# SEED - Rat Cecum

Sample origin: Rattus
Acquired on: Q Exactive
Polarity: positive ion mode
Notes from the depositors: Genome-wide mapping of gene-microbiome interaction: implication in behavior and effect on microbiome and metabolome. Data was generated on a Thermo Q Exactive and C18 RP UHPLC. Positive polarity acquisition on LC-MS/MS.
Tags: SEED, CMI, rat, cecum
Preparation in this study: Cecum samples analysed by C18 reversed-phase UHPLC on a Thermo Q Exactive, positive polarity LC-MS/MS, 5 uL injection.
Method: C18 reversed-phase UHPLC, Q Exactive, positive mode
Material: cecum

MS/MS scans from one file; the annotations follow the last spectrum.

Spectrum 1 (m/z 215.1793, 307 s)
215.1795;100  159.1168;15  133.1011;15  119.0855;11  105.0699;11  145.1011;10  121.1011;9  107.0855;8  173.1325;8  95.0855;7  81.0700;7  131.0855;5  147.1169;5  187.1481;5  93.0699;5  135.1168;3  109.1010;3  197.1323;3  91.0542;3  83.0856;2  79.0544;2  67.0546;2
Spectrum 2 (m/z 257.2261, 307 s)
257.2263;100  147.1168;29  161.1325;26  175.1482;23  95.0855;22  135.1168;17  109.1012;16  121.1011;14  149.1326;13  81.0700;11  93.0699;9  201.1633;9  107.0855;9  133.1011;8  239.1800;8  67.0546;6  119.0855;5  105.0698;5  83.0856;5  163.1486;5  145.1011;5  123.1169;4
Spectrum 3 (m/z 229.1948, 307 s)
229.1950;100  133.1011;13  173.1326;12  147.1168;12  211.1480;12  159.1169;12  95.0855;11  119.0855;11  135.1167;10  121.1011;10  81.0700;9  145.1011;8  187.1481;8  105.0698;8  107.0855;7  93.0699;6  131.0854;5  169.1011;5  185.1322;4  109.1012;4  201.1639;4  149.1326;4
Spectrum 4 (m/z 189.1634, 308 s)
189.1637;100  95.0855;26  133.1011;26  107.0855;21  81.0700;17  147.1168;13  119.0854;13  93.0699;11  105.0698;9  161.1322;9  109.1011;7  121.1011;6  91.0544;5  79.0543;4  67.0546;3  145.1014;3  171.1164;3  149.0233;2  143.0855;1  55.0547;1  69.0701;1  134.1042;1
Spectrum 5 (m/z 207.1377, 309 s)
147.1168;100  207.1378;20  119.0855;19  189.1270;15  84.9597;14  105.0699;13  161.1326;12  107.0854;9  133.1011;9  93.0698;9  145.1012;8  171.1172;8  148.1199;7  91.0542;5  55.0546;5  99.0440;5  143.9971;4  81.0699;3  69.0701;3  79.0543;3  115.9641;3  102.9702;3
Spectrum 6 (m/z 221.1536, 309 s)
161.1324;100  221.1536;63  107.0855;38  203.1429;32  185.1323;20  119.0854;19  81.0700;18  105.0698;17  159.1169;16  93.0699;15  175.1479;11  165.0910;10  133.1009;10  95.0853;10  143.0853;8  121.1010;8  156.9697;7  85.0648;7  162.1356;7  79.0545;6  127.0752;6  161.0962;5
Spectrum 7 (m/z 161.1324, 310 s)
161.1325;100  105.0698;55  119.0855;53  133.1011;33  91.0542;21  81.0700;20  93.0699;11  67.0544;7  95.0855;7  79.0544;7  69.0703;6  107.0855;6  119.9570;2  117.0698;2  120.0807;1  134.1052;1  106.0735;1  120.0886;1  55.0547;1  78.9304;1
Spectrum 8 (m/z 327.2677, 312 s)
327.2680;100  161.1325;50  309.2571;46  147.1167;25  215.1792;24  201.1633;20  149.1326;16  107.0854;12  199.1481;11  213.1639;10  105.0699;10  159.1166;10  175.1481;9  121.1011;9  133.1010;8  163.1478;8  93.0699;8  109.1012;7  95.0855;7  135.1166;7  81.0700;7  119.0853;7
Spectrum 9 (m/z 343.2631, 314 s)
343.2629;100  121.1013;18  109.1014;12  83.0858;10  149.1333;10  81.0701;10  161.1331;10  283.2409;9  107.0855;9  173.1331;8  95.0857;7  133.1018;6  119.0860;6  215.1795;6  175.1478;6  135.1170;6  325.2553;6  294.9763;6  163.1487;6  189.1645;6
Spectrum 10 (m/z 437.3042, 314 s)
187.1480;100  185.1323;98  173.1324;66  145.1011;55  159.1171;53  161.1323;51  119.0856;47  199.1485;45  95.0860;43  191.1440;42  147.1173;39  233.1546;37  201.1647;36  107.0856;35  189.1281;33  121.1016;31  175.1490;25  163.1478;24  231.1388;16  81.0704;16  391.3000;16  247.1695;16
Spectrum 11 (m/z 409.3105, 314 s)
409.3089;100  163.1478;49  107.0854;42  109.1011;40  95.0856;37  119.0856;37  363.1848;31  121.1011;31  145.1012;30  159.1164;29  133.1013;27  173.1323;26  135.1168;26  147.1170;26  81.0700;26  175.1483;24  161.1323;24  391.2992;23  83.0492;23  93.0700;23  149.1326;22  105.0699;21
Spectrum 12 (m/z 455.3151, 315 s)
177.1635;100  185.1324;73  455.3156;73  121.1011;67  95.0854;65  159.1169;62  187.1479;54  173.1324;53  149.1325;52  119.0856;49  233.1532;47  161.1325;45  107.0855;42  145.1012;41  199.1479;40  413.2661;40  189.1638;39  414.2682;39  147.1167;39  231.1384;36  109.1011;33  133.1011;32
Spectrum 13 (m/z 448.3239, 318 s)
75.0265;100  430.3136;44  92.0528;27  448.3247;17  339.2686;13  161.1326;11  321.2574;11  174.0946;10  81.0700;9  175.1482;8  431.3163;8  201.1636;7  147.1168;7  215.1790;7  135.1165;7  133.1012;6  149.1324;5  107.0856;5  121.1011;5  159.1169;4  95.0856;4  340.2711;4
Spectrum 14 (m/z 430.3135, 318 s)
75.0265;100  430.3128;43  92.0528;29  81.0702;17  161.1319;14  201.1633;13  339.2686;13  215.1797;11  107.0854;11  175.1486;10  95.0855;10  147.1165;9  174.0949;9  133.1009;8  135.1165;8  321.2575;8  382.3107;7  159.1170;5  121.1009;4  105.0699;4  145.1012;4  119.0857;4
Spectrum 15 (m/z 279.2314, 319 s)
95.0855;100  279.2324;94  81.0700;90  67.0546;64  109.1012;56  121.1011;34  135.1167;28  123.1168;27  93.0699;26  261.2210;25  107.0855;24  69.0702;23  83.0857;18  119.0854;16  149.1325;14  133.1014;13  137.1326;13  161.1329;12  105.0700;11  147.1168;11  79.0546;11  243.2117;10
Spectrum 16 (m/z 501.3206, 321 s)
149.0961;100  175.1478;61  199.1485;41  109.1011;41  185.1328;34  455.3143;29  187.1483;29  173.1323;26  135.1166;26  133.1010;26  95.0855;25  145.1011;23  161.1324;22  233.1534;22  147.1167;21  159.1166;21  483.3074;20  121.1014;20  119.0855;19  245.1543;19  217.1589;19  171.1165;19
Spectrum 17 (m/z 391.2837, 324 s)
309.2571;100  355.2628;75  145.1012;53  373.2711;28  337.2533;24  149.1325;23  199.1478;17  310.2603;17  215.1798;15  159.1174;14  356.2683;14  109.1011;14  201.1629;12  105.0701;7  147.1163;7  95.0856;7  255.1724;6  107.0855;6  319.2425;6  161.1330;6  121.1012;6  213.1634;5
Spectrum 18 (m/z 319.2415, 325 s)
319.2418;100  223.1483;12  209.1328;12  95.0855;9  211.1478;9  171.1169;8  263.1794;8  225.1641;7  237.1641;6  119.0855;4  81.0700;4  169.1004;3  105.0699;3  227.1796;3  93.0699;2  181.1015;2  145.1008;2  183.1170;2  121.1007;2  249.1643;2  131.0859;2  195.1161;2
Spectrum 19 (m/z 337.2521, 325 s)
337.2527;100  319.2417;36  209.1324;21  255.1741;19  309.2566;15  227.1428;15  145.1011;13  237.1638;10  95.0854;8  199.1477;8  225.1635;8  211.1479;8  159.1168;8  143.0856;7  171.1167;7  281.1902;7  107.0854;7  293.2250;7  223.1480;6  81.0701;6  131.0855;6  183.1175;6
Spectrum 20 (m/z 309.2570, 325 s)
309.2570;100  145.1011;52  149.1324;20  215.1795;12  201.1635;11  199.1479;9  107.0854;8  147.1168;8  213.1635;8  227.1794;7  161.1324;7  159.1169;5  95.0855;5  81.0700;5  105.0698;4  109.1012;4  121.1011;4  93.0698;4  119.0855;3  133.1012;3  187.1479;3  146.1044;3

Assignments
1 (215.1793): Composition C16H23+; not identified further.
Assigned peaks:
- m/z 67.0546 C5H7+
- m/z 79.0544 C6H7+
- m/z 81.0700 C6H9+
- m/z 83.0856 C6H11+
- m/z 91.0542 C7H7+
- m/z 93.0699 C7H9+
- m/z 95.0855 C7H11+
- m/z 105.0699 C8H9+
- m/z 107.0855 C8H11+
- m/z 109.1010 C8H13+
- m/z 119.0855 C9H11+
- m/z 121.1011 C9H13+
- m/z 131.0855 C10H11+
- m/z 133.1011 C10H13+
- m/z 135.1168 C10H15+
- m/z 145.1011 C11H13+
- m/z 147.1169 C11H15+
- m/z 159.1168 C12H15+
- m/z 173.1325 C13H17+
- m/z 187.1481 C14H19+
- m/z 215.1795 C16H23+ precursor
2 (257.2261): Composition C19H29+; not identified further. Class: Steroids and steroid derivatives.
Assigned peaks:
- m/z 67.0546 C5H7+
- m/z 81.0700 C6H9+
- m/z 83.0856 C6H11+
- m/z 93.0699 C7H9+
- m/z 95.0855 C7H11+
- m/z 105.0698 C8H9+
- m/z 107.0855 C8H11+
- m/z 109.1012 C8H13+
- m/z 119.0855 C9H11+
- m/z 121.1011 C9H13+
- m/z 123.1169 C9H15+
- m/z 133.1011 C10H13+
- m/z 135.1168 C10H15+
- m/z 145.1011 C11H13+
- m/z 147.1168 C11H15+
- m/z 149.1326 C11H17+
- m/z 161.1325 C12H17+
- m/z 163.1486 C12H19+
- m/z 175.1482 C13H19+
- m/z 201.1633 C15H21+
- m/z 257.2263 C19H29+ precursor
3 (229.1948): Composition C17H25+; not identified further.
Assigned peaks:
- m/z 81.0700 C6H9+
- m/z 93.0699 C7H9+
- m/z 95.0855 C7H11+
- m/z 105.0698 C8H9+
- m/z 107.0855 C8H11+
- m/z 109.1012 C8H13+
- m/z 119.0855 C9H11+
- m/z 121.1011 C9H13+
- m/z 131.0854 C10H11+
- m/z 133.1011 C10H13+
- m/z 135.1167 C10H15+
- m/z 145.1011 C11H13+
- m/z 147.1168 C11H15+
- m/z 149.1326 C11H17+
- m/z 159.1169 C12H15+
- m/z 173.1326 C13H17+
- m/z 185.1322 C14H17+
- m/z 187.1481 C14H19+
- m/z 201.1639 C15H21+
- m/z 229.1950 C17H25+ precursor
4 (189.1634): Composition C14H21+; not identified further.
Assigned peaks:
- m/z 55.0547 C4H7+
- m/z 67.0546 C5H7+
- m/z 79.0543 C6H7+
- m/z 81.0700 C6H9+
- m/z 91.0544 C7H7+
- m/z 93.0699 C7H9+
- m/z 95.0855 C7H11+
- m/z 105.0698 C8H9+
- m/z 107.0855 C8H11+
- m/z 109.1011 C8H13+
- m/z 119.0854 C9H11+
- m/z 121.1011 C9H13+
- m/z 133.1011 C10H13+
- m/z 145.1014 C11H13+
- m/z 147.1168 C11H15+
- m/z 161.1322 C12H17+
- m/z 189.1637 C14H21+ precursor
5 (207.1377): Composition C13H19O2+; not identified further.
Assigned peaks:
- m/z 55.0546 C4H7+
- m/z 91.0542 C7H7+
- m/z 93.0698 C7H9+
- m/z 99.0440 C5H7O2+
- m/z 105.0699 C8H9+
- m/z 107.0854 C8H11+
- m/z 119.0855 C9H11+
- m/z 133.1011 C10H13+
- m/z 145.1012 C11H13+
- m/z 147.1168 C11H15+
- m/z 161.1326 C12H17+
- m/z 171.1172 C13H15+
- m/z 189.1270 C13H17O+
- m/z 207.1378 C13H19O2+ precursor
6 (221.1536): Ion C14H21O2+, likely [M+H]+ of C14H20O2; structure open. (p = 0.86).
Assigned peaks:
- m/z 79.0545 C6H7+
- m/z 81.0700 C6H9+
- m/z 85.0648 C5H9O+
- m/z 93.0699 C7H9+
- m/z 95.0853 C7H11+
- m/z 105.0698 C8H9+
- m/z 107.0855 C8H11+
- m/z 119.0854 C9H11+
- m/z 121.1010 C9H13+
- m/z 127.0752 C7H11O2+
- m/z 133.1009 C10H13+
- m/z 143.0853 C11H11+
- m/z 159.1169 C12H15+
- m/z 161.0962 C11H13O+
- m/z 161.1324 C12H17+
- m/z 165.0910 C10H13O2+
- m/z 175.1479 C13H19+
- m/z 185.1323 C14H17+
- m/z 203.1429 C14H19O+
- m/z 221.1536 C14H21O2+ precursor
7 (161.1324): Composition C12H17+; not identified further. (p = 0.99).
Assigned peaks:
- m/z 67.0544 C5H7+
- m/z 69.0703 C5H9+
- m/z 79.0544 C6H7+
- m/z 81.0700 C6H9+
- m/z 91.0542 C7H7+
- m/z 93.0699 C7H9+
- m/z 95.0855 C7H11+
- m/z 105.0698 C8H9+
- m/z 107.0855 C8H11+
- m/z 119.0855 C9H11+
- m/z 133.1011 C10H13+
- m/z 161.1325 C12H17+ precursor
8 (327.2677): Composition C23H35O+; not identified further. Class: Steroids and steroid derivatives. (p = 1.00).
Candidates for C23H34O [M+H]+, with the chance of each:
- C=C1C=CCC23CCC4C(CCC5CC(O)CCC54C)C2CCC13 (7%)
- C#CC(C)C1CCC2C3CC=C4CC(O)CCC4(C)C3CCC12C (6%)
- CC1CC(O)CC2CCC3=C4CCC5CCCCC5C4=CCC3C12 (3%)
- none of these (84%)
Assigned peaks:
- m/z 81.0700 C6H9+
- m/z 93.0699 C7H9+
- m/z 95.0855 C7H11+
- m/z 105.0699 C8H9+
- m/z 107.0854 C8H11+
- m/z 109.1012 C8H13+
- m/z 119.0853 C9H11+
- m/z 121.1011 C9H13+
- m/z 133.1010 C10H13+
- m/z 135.1166 C10H15+
- m/z 147.1167 C11H15+
- m/z 149.1326 C11H17+
- m/z 159.1166 C12H15+
- m/z 161.1325 C12H17+
- m/z 163.1478 C12H19+
- m/z 175.1481 C13H19+
- m/z 199.1481 C15H19+
- m/z 201.1633 C15H21+
- m/z 213.1639 C16H21+
- m/z 215.1792 C16H23+
- m/z 309.2571 C23H33+
- m/z 327.2680 C23H35O+ precursor
9 (343.2631): Composition C23H35O2+; not identified further.
Candidates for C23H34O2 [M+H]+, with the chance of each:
- C=CC1=CCC2C3CCC4CC(OC(C)=O)CCC4(C)C3CCC12C (22%)
- none of these (78%)
Assigned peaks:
- m/z 81.0701 C6H9+
- m/z 83.0858 C6H11+
- m/z 95.0857 C7H11+
- m/z 107.0855 C8H11+
- m/z 109.1014 C8H13+
- m/z 119.0860 C9H11+
- m/z 121.1013 C9H13+
- m/z 133.1018 C10H13+
- m/z 135.1170 C10H15+
- m/z 149.1333 C11H17+
- m/z 161.1331 C12H17+
- m/z 163.1487 C12H19+
- m/z 173.1331 C13H17+
- m/z 175.1478 C13H19+
- m/z 189.1645 C14H21+
- m/z 215.1795 C16H23+
- m/z 343.2629 C23H35O2+ precursor
10 (437.3042): Composition C29H41O3+; not identified further. (p = 1.00).
Assigned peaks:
- m/z 81.0704 C6H9+
- m/z 95.0860 C7H11+
- m/z 107.0856 C8H11+
- m/z 119.0856 C9H11+
- m/z 121.1016 C9H13+
- m/z 145.1011 C11H13+
- m/z 147.1173 C11H15+
- m/z 159.1171 C12H15+
- m/z 161.1323 C12H17+
- m/z 163.1478 C12H19+
- m/z 173.1324 C13H17+
- m/z 175.1490 C13H19+
- m/z 185.1323 C14H17+
- m/z 187.1480 C14H19+
- m/z 189.1281 C13H17O+
- m/z 191.1440 C13H19O+
- m/z 199.1485 C15H19+
- m/z 201.1647 C15H21+
- m/z 231.1388 C15H19O2+
- m/z 233.1546 C15H21O2+
- m/z 247.1695 C16H23O2+
- m/z 391.3000 C28H39O+
11 (409.3105): Ion formula probably C28H41O2+. (p = 0.78).
Assigned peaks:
- m/z 81.0700 C6H9+
- m/z 83.0492 C5H7O+
- m/z 93.0700 C7H9+
- m/z 95.0856 C7H11+
- m/z 105.0699 C8H9+
- m/z 107.0854 C8H11+
- m/z 109.1011 C8H13+
- m/z 119.0856 C9H11+
- m/z 121.1011 C9H13+
- m/z 133.1013 C10H13+
- m/z 135.1168 C10H15+
- m/z 145.1012 C11H13+
- m/z 147.1170 C11H15+
- m/z 149.1326 C11H17+
- m/z 159.1164 C12H15+
- m/z 161.1323 C12H17+
- m/z 163.1478 C12H19+
- m/z 173.1323 C13H17+
- m/z 175.1483 C13H19+
- m/z 391.2992 C28H39O+
- m/z 409.3089 C28H41O2+ precursor
12 (455.3151): Level 3: related to the [M+H-H2O]+ ion of Asiatic Acid, CC1CCC2(C(=O)O)CCC3(C)C(=CCC4C5(C)CC(O)C(O)C(C)(CO)C5CCC43C)C2C1C, with -CH4 (-16.0313 Da). That gives C29H43O4+. The formula is firmer than the structure.
Assigned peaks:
- m/z 95.0854 C7H11+
- m/z 107.0855 C8H11+
- m/z 109.1011 C8H13+
- m/z 119.0856 C9H11+
- m/z 121.1011 C9H13+
- m/z 133.1011 C10H13+
- m/z 145.1012 C11H13+
- m/z 147.1167 C11H15+
- m/z 149.1325 C11H17+
- m/z 159.1169 C12H15+
- m/z 161.1325 C12H17+
- m/z 173.1324 C13H17+
- m/z 177.1635 C13H21+
- m/z 185.1324 C14H17+
- m/z 187.1479 C14H19+
- m/z 189.1638 C14H21+
- m/z 199.1479 C15H19+
- m/z 231.1384 C15H19O2+
- m/z 455.3156 C29H43O4+ precursor
13 (448.3239): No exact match. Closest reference: Met-CDCA, CSCCC(NC(=O)CCC(C)C1CCC2C3C(O)CC4CC(O)CCC4(C)C3CCC12C)C(=O)O ([M+H-H2O]+ 506.3299), shifted by -58.0055 (-C2H2O2). That gives C27H46NO2S+. Treat the relationship as a lead only.
Assigned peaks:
- m/z 75.0265 C3H7S+
- m/z 81.0700 C6H9+
- m/z 92.0528 C3H10NS+
- m/z 95.0856 C7H11+
- m/z 107.0856 C8H11+
- m/z 121.1011 C9H13+
- m/z 133.1012 C10H13+
- m/z 135.1165 C10H15+
- m/z 147.1168 C11H15+
- m/z 149.1324 C11H17+
- m/z 159.1169 C12H15+
- m/z 161.1326 C12H17+
- m/z 174.0946 C8H16NOS+
- m/z 175.1482 C13H19+
- m/z 201.1636 C15H21+
- m/z 215.1790 C16H23+
- m/z 321.2574 C24H33+
- m/z 339.2686 C24H35O+
- m/z 430.3136 C27H44NOS+
- m/z 448.3247 C27H46NO2S+ precursor
14 (430.3135): Ion formula probably C27H44NOS+.
Assigned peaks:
- m/z 75.0265 C3H7S+
- m/z 81.0702 C6H9+
- m/z 92.0528 C3H10NS+
- m/z 95.0855 C7H11+
- m/z 105.0699 C8H9+
- m/z 107.0854 C8H11+
- m/z 121.1009 C9H13+
- m/z 133.1009 C10H13+
- m/z 135.1165 C10H15+
- m/z 145.1012 C11H13+
- m/z 147.1165 C11H15+
- m/z 159.1170 C12H15+
- m/z 161.1319 C12H17+
- m/z 174.0949 C8H16NOS+
- m/z 175.1486 C13H19+
- m/z 201.1633 C15H21+
- m/z 215.1797 C16H23+
- m/z 321.2575 C24H33+
- m/z 339.2686 C24H35O+
- m/z 382.3107 C26H40NO+
- m/z 430.3128 C27H44NOS+ precursor
15 (279.2314): Composition C18H31O2+; not identified further. Class: Fatty Acyls.
Assigned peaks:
- m/z 67.0546 C5H7+
- m/z 69.0702 C5H9+
- m/z 79.0546 C6H7+
- m/z 81.0700 C6H9+
- m/z 83.0857 C6H11+
- m/z 93.0699 C7H9+
- m/z 95.0855 C7H11+
- m/z 105.0700 C8H9+
- m/z 107.0855 C8H11+
- m/z 109.1012 C8H13+
- m/z 119.0854 C9H11+
- m/z 121.1011 C9H13+
- m/z 123.1168 C9H15+
- m/z 133.1014 C10H13+
- m/z 135.1167 C10H15+
- m/z 137.1326 C10H17+
- m/z 147.1168 C11H15+
- m/z 149.1325 C11H17+
- m/z 161.1329 C12H17+
- m/z 243.2117 C18H27+
- m/z 261.2210 C18H29O+
- m/z 279.2324 C18H31O2+ precursor
16 (501.3206): Ion C30H45O6+, likely [M+H]+ of C30H44O6; structure open. Class: Prenol lipids. (p = 0.95).
Candidates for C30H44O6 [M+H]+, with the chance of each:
- Diospyric acid a, C=C1CCC2(C(=O)O)CCC3(C)C(=CCC4C5(C)CCC(O)C(C)(C(=O)O)C5CCC43C)C2C1(C)O (8%)
- CC1=C(C)C2C3=CCC4C5(C)CC(O)C(O)C(C)(C(=O)O)C5CCC4(C)C3(C)CCC2C(C(=O)O)C1 (4%)
- CC1CC(=O)C2(C)CCC3(C)C(=C(O)C(=O)C4C5(C)CCC(O)C(C)(C(=O)O)C5CCC43C)C2C1C (4%)
- CC1(C)C=C2C3=CCC4C5(C)CC(O)C(O)C(C)(C(=O)O)C5CCC4(C)C3(C)CCC2(C(=O)O)CC1 (3%)
- none of these (81%)
Assigned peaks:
- m/z 95.0855 C7H11+
- m/z 109.1011 C8H13+
- m/z 119.0855 C9H11+
- m/z 121.1014 C9H13+
- m/z 133.1010 C10H13+
- m/z 135.1166 C10H15+
- m/z 145.1011 C11H13+
- m/z 147.1167 C11H15+
- m/z 149.0961 C10H13O+
- m/z 159.1166 C12H15+
- m/z 161.1324 C12H17+
- m/z 171.1165 C13H15+
- m/z 173.1323 C13H17+
- m/z 175.1478 C13H19+
- m/z 185.1328 C14H17+
- m/z 187.1483 C14H19+
- m/z 199.1485 C15H19+
- m/z 217.1589 C15H21O+
- m/z 233.1534 C15H21O2+
- m/z 245.1543 C16H21O2+
- m/z 455.3143 C29H43O4+
17 (391.2837): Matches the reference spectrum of 12-Ketolithocholic acid. Formula C24H38O4, ion [M+H]+, structure CC(CCC(=O)O)C1CCC2C3CCC4CC(O)CCC4(C)C3CC(=O)C12C.
Assigned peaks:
- m/z 95.0856 C7H11+
- m/z 105.0701 C8H9+
- m/z 107.0855 C8H11+
- m/z 109.1011 C8H13+
- m/z 121.1012 C9H13+
- m/z 145.1012 C11H13+
- m/z 147.1163 C11H15+
- m/z 149.1325 C11H17+
- m/z 159.1174 C12H15+
- m/z 161.1330 C12H17+
- m/z 199.1478 C15H19+
- m/z 201.1629 C15H21+
- m/z 213.1634 C16H21+
- m/z 215.1798 C16H23+
- m/z 309.2571 C23H33+
- m/z 319.2425 C24H31+
- m/z 337.2533 C24H33O+
- m/z 355.2628 C24H35O2+
18 (319.2415): Composition C24H31+; not identified further. (p = 0.90).
Assigned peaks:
- m/z 81.0700 C6H9+
- m/z 93.0699 C7H9+
- m/z 95.0855 C7H11+
- m/z 105.0699 C8H9+
- m/z 119.0855 C9H11+
- m/z 121.1007 C9H13+
- m/z 131.0859 C10H11+
- m/z 145.1008 C11H13+
- m/z 169.1004 C13H13+
- m/z 171.1169 C13H15+
- m/z 181.1015 C14H13+
- m/z 183.1170 C14H15+
- m/z 195.1161 C15H15+
- m/z 209.1328 C16H17+
- m/z 211.1478 C16H19+
- m/z 223.1483 C17H19+
- m/z 225.1641 C17H21+
- m/z 227.1796 C17H23+
- m/z 237.1641 C18H21+
- m/z 249.1643 C19H21+
- m/z 263.1794 C20H23+
- m/z 319.2418 C24H31+ precursor
19 (337.2521): Composition C24H33O+; not identified further. (p = 0.90).
Assigned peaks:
- m/z 81.0701 C6H9+
- m/z 95.0854 C7H11+
- m/z 107.0854 C8H11+
- m/z 131.0855 C10H11+
- m/z 143.0856 C11H11+
- m/z 145.1011 C11H13+
- m/z 159.1168 C12H15+
- m/z 171.1167 C13H15+
- m/z 183.1175 C14H15+
- m/z 199.1477 C15H19+
- m/z 209.1324 C16H17+
- m/z 211.1479 C16H19+
- m/z 223.1480 C17H19+
- m/z 225.1635 C17H21+
- m/z 227.1428 C16H19O+
- m/z 237.1638 C18H21+
- m/z 255.1741 C18H23O+
- m/z 281.1902 C20H25O+
- m/z 319.2417 C24H31+
- m/z 337.2527 C24H33O+ precursor
20 (309.2570): Composition C23H33+; not identified further. May be an in-source fragment. (p = 0.98).
Assigned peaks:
- m/z 81.0700 C6H9+
- m/z 93.0698 C7H9+
- m/z 95.0855 C7H11+
- m/z 105.0698 C8H9+
- m/z 107.0854 C8H11+
- m/z 109.1012 C8H13+
- m/z 119.0855 C9H11+
- m/z 121.1011 C9H13+
- m/z 133.1012 C10H13+
- m/z 145.1011 C11H13+
- m/z 147.1168 C11H15+
- m/z 149.1324 C11H17+
- m/z 159.1169 C12H15+
- m/z 161.1324 C12H17+
- m/z 187.1479 C14H19+
- m/z 199.1479 C15H19+
- m/z 201.1635 C15H21+
- m/z 213.1635 C16H21+
- m/z 215.1795 C16H23+
- m/z 227.1794 C17H23+
- m/z 309.2570 C23H33+ precursor
